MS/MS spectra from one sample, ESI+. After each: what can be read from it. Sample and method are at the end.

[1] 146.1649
55.0573 10
55.9378 12
56.0516 3
58.0680 14
59.9327 2
68.9814 5
71.9268 2
72.0820 100 C4H10N+ (*CCCCN)
72.9382 7
84.0813 36
86.0620 4
87.9454 2
89.9398 1
91.0569 4
100.1111 7
112.1133 22
128.0730 5
128.9490 4
129.1373 6
Assignment: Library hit: spermidine; C7H19N3; [M+H]+; NCCCCNCCCN. (Organic nitrogen compounds > Organonitrogen compounds). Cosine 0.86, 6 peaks. Observed at 1.1 min.

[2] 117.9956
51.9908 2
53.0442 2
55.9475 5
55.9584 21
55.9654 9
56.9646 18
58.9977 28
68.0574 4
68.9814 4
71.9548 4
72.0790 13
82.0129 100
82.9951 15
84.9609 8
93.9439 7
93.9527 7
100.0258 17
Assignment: Not annotated. Observed at 1.2 min.

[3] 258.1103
58.0683 8
60.0825 15
71.0712 4
71.0778 16
80.9743 12 H2O3P+
82.0586 5
84.0424 4
86.0968 33 C5H12N+
96.0780 16
97.0823 14
98.9844 20 H4O4P+
104.1062 74 C5H14NO+
125.0018 66
140.0679 75
141.0694 100
166.0637 23 C5H13NO3P+ (C3H8O3 lost)
184.0757 35
199.0408 2
199.9887 20
199.9981 4
200.0466 4
240.0940 6
Assignment: Ion formula C8H21NO6P+; adduct and structure open. Likely class: Glycerophospholipids. Observed at 1.3 min.

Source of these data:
Source given for the study: vinegar
Instrument: Agilent 5977B,  TripleTOF5600
Material: commercial vinegar
Title: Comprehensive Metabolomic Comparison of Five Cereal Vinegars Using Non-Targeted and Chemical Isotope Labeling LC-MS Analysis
Keywords: GC-MS, LC-MS
